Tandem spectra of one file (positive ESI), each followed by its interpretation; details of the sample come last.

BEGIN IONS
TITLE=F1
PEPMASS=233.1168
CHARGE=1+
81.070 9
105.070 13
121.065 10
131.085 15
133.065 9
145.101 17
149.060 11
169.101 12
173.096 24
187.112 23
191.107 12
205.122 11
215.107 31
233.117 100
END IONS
Ion formula C14H17O3+; adduct and structure open. CE 30.
Fragment ions: m/z 81.070 C6H9+; m/z 105.070 C8H9+; m/z 121.065 C8H9O+; m/z 131.085 C10H11+; m/z 133.065 C9H9O+; m/z 145.101 C11H13+ (loss of C3H4O3); m/z 149.060 C9H9O2+ (loss of C5H8O); m/z 169.101 C13H13+ (loss of CH2O2 + H2O); m/z 173.096 C12H13O+ (loss of C2H4O2); m/z 187.112 C13H15O+ (loss of CH2O2); m/z 191.107 C12H15O2+ (loss of C2H2O); m/z 205.122 C13H17O2+ (loss of CO); m/z 215.107 C14H15O2+ (loss of H2O); m/z 233.117 C14H17O3+ precursor

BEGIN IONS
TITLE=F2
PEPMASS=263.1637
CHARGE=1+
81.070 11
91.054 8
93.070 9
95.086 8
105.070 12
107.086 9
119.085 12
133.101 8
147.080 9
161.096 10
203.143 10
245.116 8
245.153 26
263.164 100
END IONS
Ion formula C16H23O3+; adduct and structure open. CE 30.
Fragment ions: m/z 81.070 C6H9+; m/z 91.054 C7H7+; m/z 93.070 C7H9+; m/z 95.086 C7H11+; m/z 105.070 C8H9+; m/z 107.086 C8H11+; m/z 119.085 C9H11+; m/z 133.101 C10H13+; m/z 147.080 C10H11O+; m/z 161.096 C11H13O+; m/z 203.143 C14H19O+ (loss of C2H4O2); m/z 245.153 C16H21O2+ (loss of H2O); m/z 263.164 C16H23O3+ precursor

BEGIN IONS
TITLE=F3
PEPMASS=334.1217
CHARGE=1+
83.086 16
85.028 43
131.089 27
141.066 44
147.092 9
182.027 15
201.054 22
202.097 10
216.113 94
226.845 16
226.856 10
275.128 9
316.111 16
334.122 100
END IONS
C16H20N3O3S+; most likely C16H19N3O3S as [M+H]+. No structure assigned. CE 30.
Fragment ions: m/z 83.086 C6H11+; m/z 85.028 C4H5O2+; m/z 131.089 C7H15S+; m/z 141.066 C6H9N2O2+; m/z 147.092 C9H11N2+; m/z 182.027 C8H8NO2S+; m/z 201.054 C12H9O3+; m/z 202.097 C11H12N3O+; m/z 216.113 C12H14N3O+; m/z 316.111 C16H18N3O2S+ (loss of H2O); m/z 334.122 C16H20N3O3S+ precursor

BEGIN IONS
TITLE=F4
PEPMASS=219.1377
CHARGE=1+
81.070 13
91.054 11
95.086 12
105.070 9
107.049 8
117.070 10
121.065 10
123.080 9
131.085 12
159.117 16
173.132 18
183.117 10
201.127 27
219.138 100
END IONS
Ion formula C14H19O2+; adduct and structure open. CE 30.
Fragment ions: m/z 81.070 C6H9+; m/z 91.054 C7H7+; m/z 95.086 C7H11+; m/z 105.070 C8H9+; m/z 107.049 C7H7O+; m/z 117.070 C9H9+; m/z 121.065 C8H9O+ (loss of C6H10O); m/z 123.080 C8H11O+ (loss of C6H8O); m/z 131.085 C10H11+ (loss of C4H8O2); m/z 159.117 C12H15+ (loss of C2H4O2); m/z 173.132 C13H17+ (loss of CH2O2); m/z 183.117 C14H15+ (loss of 2 H2O); m/z 201.127 C14H17O+ (loss of H2O); m/z 219.138 C14H19O2+ precursor

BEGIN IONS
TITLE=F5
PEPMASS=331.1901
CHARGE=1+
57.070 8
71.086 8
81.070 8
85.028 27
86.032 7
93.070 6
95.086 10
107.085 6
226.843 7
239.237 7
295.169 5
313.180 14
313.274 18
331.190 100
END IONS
Ion formula C20H27O4+; adduct and structure open. CE 30.
Fragment ions: m/z 57.070 C4H9+; m/z 71.086 C5H11+; m/z 81.070 C6H9+; m/z 85.028 C4H5O2+; m/z 93.070 C7H9+; m/z 95.086 C7H11+; m/z 107.085 C8H11+; m/z 295.169 C20H23O2+ (loss of 2 H2O); m/z 313.180 C20H25O3+ (loss of H2O); m/z 331.190 C20H27O4+ precursor

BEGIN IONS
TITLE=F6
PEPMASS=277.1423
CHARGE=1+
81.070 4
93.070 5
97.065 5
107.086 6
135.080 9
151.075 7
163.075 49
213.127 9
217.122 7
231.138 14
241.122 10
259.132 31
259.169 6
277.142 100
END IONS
Ion formula C16H21O4+; adduct and structure open. CE 30.
Fragment ions: m/z 81.070 C6H9+; m/z 93.070 C7H9+; m/z 97.065 C6H9O+; m/z 107.086 C8H11+; m/z 135.080 C9H11O+; m/z 151.075 C9H11O2+; m/z 163.075 C10H11O2+; m/z 213.127 C15H17O+ (loss of CH2O2 + H2O); m/z 217.122 C14H17O2+ (loss of C2H4O2); m/z 231.138 C15H19O2+ (loss of CH2O2); m/z 241.122 C16H17O2+ (loss of 2 H2O); m/z 259.132 C16H19O3+ (loss of H2O); m/z 277.142 C16H21O4+ precursor

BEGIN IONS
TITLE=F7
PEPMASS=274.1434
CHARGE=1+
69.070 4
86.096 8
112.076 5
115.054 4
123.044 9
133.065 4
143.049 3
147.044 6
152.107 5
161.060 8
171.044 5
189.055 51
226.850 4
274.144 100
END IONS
Ion formula C16H20NO3+; adduct and structure open. CE 30.
Fragment ions: m/z 69.070 C5H9+; m/z 86.096 C5H12N+; m/z 112.076 C6H10NO+; m/z 115.054 C9H7+; m/z 123.044 C7H7O2+; m/z 133.065 C9H9O+; m/z 143.049 C10H7O+; m/z 147.044 C9H7O2+; m/z 152.107 C9H14NO+; m/z 161.060 C10H9O2+; m/z 171.044 C11H7O2+; m/z 189.055 C11H9O3+ (loss of C5H11N); m/z 274.144 C16H20NO3+ precursor

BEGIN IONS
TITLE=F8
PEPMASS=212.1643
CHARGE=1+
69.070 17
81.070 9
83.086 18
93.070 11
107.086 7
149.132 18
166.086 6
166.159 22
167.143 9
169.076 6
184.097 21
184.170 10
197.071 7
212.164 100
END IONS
Ion formula C12H22NO2+; adduct and structure open. CE 30.
Fragment ions: m/z 69.070 C5H9+; m/z 81.070 C6H9+; m/z 83.086 C6H11+; m/z 93.070 C7H9+; m/z 107.086 C8H11+; m/z 149.132 C11H17+ (loss of CH5NO2); m/z 166.159 C11H20N+ (loss of CH2O2); m/z 167.143 C11H19O+ (loss of CH3NO); m/z 184.170 C11H22NO+ (loss of CO); m/z 212.164 C12H22NO2+ precursor

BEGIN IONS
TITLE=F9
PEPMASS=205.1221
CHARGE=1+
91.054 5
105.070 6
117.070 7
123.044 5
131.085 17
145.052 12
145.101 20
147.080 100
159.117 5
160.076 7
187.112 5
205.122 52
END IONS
Ion formula C13H17O2+; adduct and structure open. CE 30.
Fragment ions: m/z 91.054 C7H7+; m/z 105.070 C8H9+; m/z 117.070 C9H9+ (loss of C4H8O2); m/z 123.044 C7H7O2+ (loss of C6H10); m/z 131.085 C10H11+ (loss of C3H6O2); m/z 145.101 C11H13+ (loss of C2H4O2); m/z 147.080 C10H11O+ (loss of C3H6O); m/z 159.117 C12H15+ (loss of CH2O2); m/z 187.112 C13H15O+ (loss of H2O); m/z 205.122 C13H17O2+ precursor

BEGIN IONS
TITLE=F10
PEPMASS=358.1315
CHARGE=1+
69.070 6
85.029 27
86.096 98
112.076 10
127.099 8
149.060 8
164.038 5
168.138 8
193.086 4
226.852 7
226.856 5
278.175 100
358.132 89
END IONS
C16H24NO6S+; most likely C16H23NO6S as [M+H]+. No structure assigned. CE 30.
Candidates for C16H23NO6S [M+H]+, with the chance of each: Desmethyltetrahydropiperine sulfate, O=C(CCCCc1ccc(O)c(OS(=O)(=O)O)c1)N1CCCCC1, p=42%; O=C(CCCCc1ccc(OS(=O)(=O)O)c(O)c1)N1CCCCC1 (in silico), p=7%; something else, p=51%
Fragment ions: m/z 69.070 C5H9+; m/z 85.029 C4H5O2+; m/z 86.096 C5H12N+; m/z 112.076 C6H10NO+; m/z 149.060 C9H9O2+; m/z 164.038 C5H10NO3S+; m/z 168.138 C10H18NO+; m/z 193.086 C11H13O3+; m/z 278.175 C16H24NO3+ (loss of SO3); m/z 358.132 C16H24NO6S+ precursor

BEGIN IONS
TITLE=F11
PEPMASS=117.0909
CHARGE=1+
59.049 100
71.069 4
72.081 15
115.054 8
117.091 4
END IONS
Ion formula C6H13O2+; adduct and structure open. CE 30.
Fragment ions: m/z 59.049 C3H7O+ (loss of C3H6O); m/z 117.091 C6H13O2+ precursor

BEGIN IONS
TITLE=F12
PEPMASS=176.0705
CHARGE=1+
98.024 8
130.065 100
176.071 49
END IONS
Ion formula C10H10NO2+; adduct and structure open. CE 30.
Fragment ions: m/z 98.024 C4H4NO2+ (loss of C6H6); m/z 130.065 C9H8N+ (loss of CH2O2); m/z 176.071 C10H10NO2+ precursor

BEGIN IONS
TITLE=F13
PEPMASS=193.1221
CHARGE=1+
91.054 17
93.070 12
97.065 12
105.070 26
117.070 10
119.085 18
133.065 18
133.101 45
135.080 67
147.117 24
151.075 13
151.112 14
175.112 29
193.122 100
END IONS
Ion formula C12H17O2+; adduct and structure open. CE 30.
Fragment ions: m/z 91.054 C7H7+; m/z 93.070 C7H9+; m/z 97.065 C6H9O+ (loss of C6H8O); m/z 105.070 C8H9+ (loss of C4H8O2); m/z 117.070 C9H9+ (loss of C3H8O2); m/z 119.085 C9H11+ (loss of C3H6O2); m/z 133.065 C9H9O+ (loss of C3H8O); m/z 133.101 C10H13+ (loss of C2H4O2); m/z 135.080 C9H11O+ (loss of C3H6O); m/z 147.117 C11H15+ (loss of CH2O2); m/z 151.075 C9H11O2+ (loss of C3H6); m/z 151.112 C10H15O+ (loss of C2H2O); m/z 175.112 C12H15O+ (loss of H2O); m/z 193.122 C12H17O2+ precursor

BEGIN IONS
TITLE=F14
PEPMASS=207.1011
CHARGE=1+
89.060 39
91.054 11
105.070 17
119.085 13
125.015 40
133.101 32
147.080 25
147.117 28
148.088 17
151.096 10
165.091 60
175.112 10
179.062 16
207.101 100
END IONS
Ion formula C12H15O3+; adduct and structure open. CE 30.
Fragment ions: m/z 91.054 C7H7+; m/z 105.070 C8H9+; m/z 119.085 C9H11+ (loss of C3H4O3); m/z 133.101 C10H13+ (loss of C2H2O3); m/z 147.080 C10H11O+ (loss of C2H4O2); m/z 148.088 C10H12O+•; m/z 165.091 C10H13O2+ (loss of C2H2O); m/z 207.101 C12H15O3+ precursor

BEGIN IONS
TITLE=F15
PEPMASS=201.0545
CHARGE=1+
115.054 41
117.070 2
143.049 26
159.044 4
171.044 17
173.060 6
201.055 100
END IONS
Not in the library, but it fragments like 1-hydroxy-2-naphthoic acid (O=C(O)c1ccc2ccccc2c1O) offset by +12.0000 = +C. Formula C12H8O3, [M+H]+. Treat the relationship as a lead only. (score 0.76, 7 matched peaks). CE 30.
Fragment ions: m/z 115.054 C9H7+ (loss of C3H2O3); m/z 117.070 C9H9+ (loss of C3O3); m/z 143.049 C10H7O+ (loss of C2H2O2); m/z 171.044 C11H7O2+ (loss of CH2O); m/z 173.060 C11H9O2+ (loss of CO); m/z 201.055 C12H9O3+ precursor

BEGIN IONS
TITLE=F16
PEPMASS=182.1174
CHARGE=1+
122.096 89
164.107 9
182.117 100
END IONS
Ion formula C10H16NO2+; adduct and structure open. CE 30.
Fragment ions: m/z 122.096 C8H12N+ (loss of C2H4O2); m/z 164.107 C10H14NO+ (loss of H2O); m/z 182.117 C10H16NO2+ precursor

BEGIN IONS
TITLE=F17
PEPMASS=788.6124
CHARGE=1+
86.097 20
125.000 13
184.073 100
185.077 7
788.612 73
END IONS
[M+H]+ of PC 36:1, C44H86NO8P. CE 30.
Fragment ions: m/z 86.097 C5H12N+; m/z 125.000 C2H6O4P+; m/z 184.073 C5H15NO4P+; m/z 788.612 C44H87NO8P+ precursor

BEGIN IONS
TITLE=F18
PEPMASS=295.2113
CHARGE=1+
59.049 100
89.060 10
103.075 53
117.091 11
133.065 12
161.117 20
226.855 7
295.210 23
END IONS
C14H31O6+; most likely C14H30O6 as [M+H]+. No structure assigned. Likely class: Organooxygen compounds. CE 30.
Candidates for C14H30O6 [M+H]+, with the chance of each: COCCOCCCOCCCOCCOCCOC (in silico), p=8%; CC(O)COCC(C)OCCOC(C)COCC(C)O, p=6%; CC(O)COC(C)COCCOCC(C)OCC(C)O, p=5%; OCCCOCCCOCCCOCCOCCCO (in silico), p=3%; something else, p=78%
Fragment ions: m/z 59.049 C3H7O+; m/z 89.060 C4H9O2+; m/z 103.075 C5H11O2+; m/z 117.091 C6H13O2+; m/z 133.065 C9H9O+; m/z 161.117 C8H17O3+; m/z 295.210 C14H31O6+ precursor

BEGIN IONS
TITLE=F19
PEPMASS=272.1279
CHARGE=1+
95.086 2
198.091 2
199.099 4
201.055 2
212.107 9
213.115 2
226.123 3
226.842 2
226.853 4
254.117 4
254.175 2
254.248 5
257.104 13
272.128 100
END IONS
Ion formula C16H18NO3+; adduct and structure open. CE 30.
Candidates for C16H17NO3 [M+H]+, with the chance of each: Illudinine, COc1c2c(c(C(=O)O)c3ccncc13)CC(C)(C)C2, p=25%; COc1cccc2c(CCC(=O)O)c3c(nc12)CCC3, p=4%; something else, p=71%
Fragment ions: m/z 95.086 C7H11+; m/z 198.091 C13H12NO+ (loss of C3H6O2); m/z 199.099 C13H13NO+•; m/z 201.055 C12H9O3+ (loss of C4H9N); m/z 212.107 C14H14NO+ (loss of C2H4O2); m/z 213.115 C14H15NO+•; m/z 226.123 C15H16NO+ (loss of CH2O2); m/z 254.117 C16H16NO2+ (loss of H2O); m/z 257.104 C15H15NO3+•; m/z 272.128 C16H18NO3+ precursor

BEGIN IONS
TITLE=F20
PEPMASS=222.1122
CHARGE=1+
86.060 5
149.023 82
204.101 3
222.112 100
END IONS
Ion formula C12H16NO3+; adduct and structure open. CE 30.
Fragment ions: m/z 86.060 C4H8NO+; m/z 149.023 C8H5O3+ (loss of C4H11N); m/z 204.101 C12H14NO2+ (loss of H2O); m/z 222.112 C12H16NO3+ precursor

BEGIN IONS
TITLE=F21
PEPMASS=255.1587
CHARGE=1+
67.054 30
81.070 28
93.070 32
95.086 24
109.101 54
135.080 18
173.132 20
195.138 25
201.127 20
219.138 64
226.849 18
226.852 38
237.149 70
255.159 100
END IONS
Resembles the [M+H-H2O]+ spectrum of FA 18:2;O3 (m/z 311.2217); the precursor differs by -C4H8. That gives C14H23O4+. The link is tentative. CE 30.
Fragment ions: m/z 67.054 C5H7+; m/z 81.070 C6H9+; m/z 93.070 C7H9+; m/z 95.086 C7H11+; m/z 109.101 C8H13+; m/z 135.080 C9H11O+; m/z 173.132 C13H17+ (loss of CH6O4); m/z 195.138 C12H19O2+ (loss of C2H4O2); m/z 201.127 C14H17O+ (loss of 3 H2O); m/z 219.138 C14H19O2+ (loss of 2 H2O); m/z 237.149 C14H21O3+ (loss of H2O); m/z 255.159 C14H23O4+ precursor

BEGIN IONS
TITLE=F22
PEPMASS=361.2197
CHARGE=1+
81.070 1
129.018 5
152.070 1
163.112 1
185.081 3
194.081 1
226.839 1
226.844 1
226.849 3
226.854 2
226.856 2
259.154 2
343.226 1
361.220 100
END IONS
C16H34NaO7+; most likely C16H34O7 as [M+Na]+. No structure assigned. Likely class: Organooxygen compounds. Another ion of the same compound would help confirm this. CE 30.
Fragment ions: m/z 81.070 C6H9+; m/z 129.018 C5H5O4+; m/z 163.112 C11H15O+; m/z 185.081 C9H13O4+; m/z 259.154 C13H23O5+; m/z 361.220 C16H34NaO7+ precursor

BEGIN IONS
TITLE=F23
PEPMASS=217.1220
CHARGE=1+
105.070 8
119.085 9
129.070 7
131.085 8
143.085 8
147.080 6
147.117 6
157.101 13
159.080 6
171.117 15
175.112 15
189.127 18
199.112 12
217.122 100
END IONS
Ion formula C14H17O2+; adduct and structure open. CE 30.
Fragment ions: m/z 105.070 C8H9+; m/z 119.085 C9H11+ (loss of C5H6O2); m/z 129.070 C10H9+ (loss of C4H8O2); m/z 131.085 C10H11+ (loss of C4H6O2); m/z 143.085 C11H11+ (loss of C3H6O2); m/z 147.080 C10H11O+ (loss of C4H6O); m/z 147.117 C11H15+ (loss of C3H2O2); m/z 157.101 C12H13+ (loss of C2H4O2); m/z 159.080 C11H11O+ (loss of C3H6O); m/z 171.117 C13H15+ (loss of CH2O2); m/z 175.112 C12H15O+ (loss of C2H2O); m/z 189.127 C13H17O+ (loss of CO); m/z 199.112 C14H15O+ (loss of H2O); m/z 217.122 C14H17O2+ precursor

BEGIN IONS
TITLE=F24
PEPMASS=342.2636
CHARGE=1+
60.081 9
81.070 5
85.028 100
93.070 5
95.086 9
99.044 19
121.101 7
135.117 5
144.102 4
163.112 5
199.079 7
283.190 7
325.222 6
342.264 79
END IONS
acylcarnitine; CAR 12:1; C19H35NO4; [M+H]+. CE 30.
Fragment ions: m/z 60.081 C3H10N+; m/z 81.070 C6H9+; m/z 85.028 C4H5O2+; m/z 93.070 C7H9+; m/z 95.086 C7H11+; m/z 99.044 C5H7O2+; m/z 121.101 C9H13+; m/z 135.117 C10H15+; m/z 144.102 C7H14NO2+; m/z 163.112 C11H15O+; m/z 283.190 C16H27O4+ (loss of C3H9N); m/z 342.264 C19H36NO4+ precursor

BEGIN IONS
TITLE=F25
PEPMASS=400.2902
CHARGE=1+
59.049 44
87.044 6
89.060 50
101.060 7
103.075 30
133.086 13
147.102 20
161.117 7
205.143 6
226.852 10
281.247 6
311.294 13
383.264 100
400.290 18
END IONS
C18H42NO8+; most likely C18H38O8 as [M+NH4]+. No structure assigned. Likely class: Organooxygen compounds. CE 30.
Fragment ions: m/z 59.049 C3H7O+; m/z 87.044 C4H7O2+; m/z 89.060 C4H9O2+; m/z 101.060 C5H9O2+; m/z 103.075 C5H11O2+; m/z 133.086 C6H13O3+; m/z 147.102 C7H15O3+; m/z 161.117 C8H17O3+; m/z 205.143 C10H21O4+; m/z 383.264 C18H39O8+ (loss of NH3); m/z 400.290 C18H42NO8+ precursor

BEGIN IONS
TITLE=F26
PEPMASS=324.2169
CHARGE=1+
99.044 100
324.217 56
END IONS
Ion formula C18H30NO4+; adduct and structure open. CE 30.
Fragment ions: m/z 99.044 C5H7O2+; m/z 324.217 C18H30NO4+ precursor

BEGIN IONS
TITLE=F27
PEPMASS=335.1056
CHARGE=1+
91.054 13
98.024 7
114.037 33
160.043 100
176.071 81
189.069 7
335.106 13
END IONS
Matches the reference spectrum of Penicillin G. Formula C16H18N2O4S, ion [M+H]+, structure CC1(C)SC2C(NC(=O)Cc3ccccc3)C(=O)N2C1C(=O)O. CE 30.
Fragment ions: m/z 91.054 C7H7+ benzyl/tropylium; m/z 98.024 C4H4NO2+; m/z 114.037 C5H8NS+; m/z 160.043 C6H10NO2S+; m/z 176.071 C10H10NO2+; m/z 335.106 C16H19N2O4S+ precursor

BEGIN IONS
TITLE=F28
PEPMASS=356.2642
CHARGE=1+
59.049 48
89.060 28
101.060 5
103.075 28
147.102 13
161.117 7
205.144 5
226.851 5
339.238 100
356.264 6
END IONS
C16H38NO7+; most likely C16H34O7 as [M+NH4]+. No structure assigned. Likely class: Organooxygen compounds. CE 30.
Fragment ions: m/z 59.049 C3H7O+; m/z 89.060 C4H9O2+; m/z 101.060 C5H9O2+; m/z 103.075 C5H11O2+; m/z 147.102 C7H15O3+; m/z 161.117 C8H17O3+; m/z 339.238 C16H35O7+ (loss of NH3); m/z 356.264 C16H38NO7+ precursor

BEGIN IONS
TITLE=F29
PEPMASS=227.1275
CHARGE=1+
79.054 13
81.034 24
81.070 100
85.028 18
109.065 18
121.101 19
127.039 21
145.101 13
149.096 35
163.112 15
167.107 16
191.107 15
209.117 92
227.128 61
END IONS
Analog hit: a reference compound | CC(=O)CCCCC(=O)CCCCC(=O)O | [M+H-H2O]+ | delta +15.9949 | +O. Ion formula C12H19O4+. The scaffold is a hypothesis. CE 30.
Fragment ions: m/z 79.054 C6H7+; m/z 81.034 C5H5O+; m/z 81.070 C6H9+; m/z 109.065 C7H9O+; m/z 121.101 C9H13+; m/z 127.039 C6H7O3+; m/z 149.096 C10H13O+ (loss of C2H6O3); m/z 163.112 C11H15O+ (loss of CH2O2 + H2O); m/z 167.107 C10H15O2+ (loss of C2H4O2); m/z 191.107 C12H15O2+ (loss of 2 H2O); m/z 209.117 C12H17O3+ (loss of H2O); m/z 227.128 C12H19O4+ precursor

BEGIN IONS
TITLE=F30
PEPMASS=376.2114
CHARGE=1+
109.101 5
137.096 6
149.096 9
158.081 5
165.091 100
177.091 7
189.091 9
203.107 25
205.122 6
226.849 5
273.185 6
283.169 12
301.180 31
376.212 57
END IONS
Ion formula C21H30NO5+; adduct and structure open. CE 30.
Fragment ions: m/z 109.101 C8H13+; m/z 137.096 C9H13O+; m/z 149.096 C10H13O+; m/z 158.081 C7H12NO3+; m/z 165.091 C10H13O2+; m/z 177.091 C11H13O2+; m/z 189.091 C12H13O2+; m/z 203.107 C13H15O2+; m/z 205.122 C13H17O2+; m/z 273.185 C18H25O2+; m/z 283.169 C19H23O2+ (loss of C2H7NO3); m/z 301.180 C19H25O3+ (loss of C2H5NO2); m/z 376.212 C21H30NO5+ precursor

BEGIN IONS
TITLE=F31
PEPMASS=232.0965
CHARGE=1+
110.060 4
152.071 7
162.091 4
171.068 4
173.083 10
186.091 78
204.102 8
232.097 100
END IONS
C13H14NO3+; most likely C13H13NO3 as [M+H]+. No structure assigned. CE 30.
Candidates for C13H13NO3 [M+H]+, with the chance of each: 2-[4-(pent-4-ynoylamino)phenyl]acetic acid, C#CCCC(=O)Nc1ccc(CC(=O)O)cc1, p=21%; O=C(O)C1Nc2c(O)cccc2C2C=CCC12, p=10%; 1-(5-methoxy-1H-indol-3-yl)cyclopropane-1-carboxylic acid, COc1ccc2[nH]cc(C3(C(=O)O)CC3)c2c1, p=4%; something else, p=65%
Fragment ions: m/z 110.060 C6H8NO+; m/z 152.071 C8H10NO2+ (loss of C5H4O); m/z 162.091 C10H12NO+ (loss of C3H2O2); m/z 173.083 C11H11NO+•; m/z 186.091 C12H12NO+ (loss of CH2O2); m/z 204.102 C12H14NO2+ (loss of CO); m/z 232.097 C13H14NO3+ precursor

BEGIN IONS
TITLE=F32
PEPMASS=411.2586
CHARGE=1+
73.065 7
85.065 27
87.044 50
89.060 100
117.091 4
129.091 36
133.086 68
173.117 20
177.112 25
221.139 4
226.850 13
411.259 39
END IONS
Ion formula C19H39O9+; adduct and structure open. Likely class: Organooxygen compounds. CE 30.
Fragment ions: m/z 73.065 C4H9O+; m/z 85.065 C5H9O+; m/z 87.044 C4H7O2+; m/z 89.060 C4H9O2+; m/z 117.091 C6H13O2+; m/z 129.091 C7H13O2+; m/z 133.086 C6H13O3+; m/z 173.117 C9H17O3+; m/z 177.112 C8H17O4+; m/z 221.139 C10H21O5+; m/z 411.259 C19H39O9+ precursor

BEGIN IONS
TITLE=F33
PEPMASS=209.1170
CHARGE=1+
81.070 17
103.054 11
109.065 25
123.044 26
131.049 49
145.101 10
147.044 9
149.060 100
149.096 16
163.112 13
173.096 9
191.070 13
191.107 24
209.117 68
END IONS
Ion formula C12H17O3+; adduct and structure open. Possibly an in-source product of F29. CE 30.
Fragment ions: m/z 81.070 C6H9+; m/z 103.054 C8H7+; m/z 109.065 C7H9O+; m/z 123.044 C7H7O2+ (loss of C5H10O); m/z 131.049 C9H7O+ (loss of C3H10O2); m/z 145.101 C11H13+ (loss of CH2O2 + H2O); m/z 147.044 C9H7O2+ (loss of C3H10O); m/z 149.060 C9H9O2+ (loss of C3H8O); m/z 149.096 C10H13O+ (loss of C2H4O2); m/z 163.112 C11H15O+ (loss of CH2O2); m/z 173.096 C12H13O+ (loss of 2 H2O); m/z 191.107 C12H15O2+ (loss of H2O); m/z 209.117 C12H17O3+ precursor
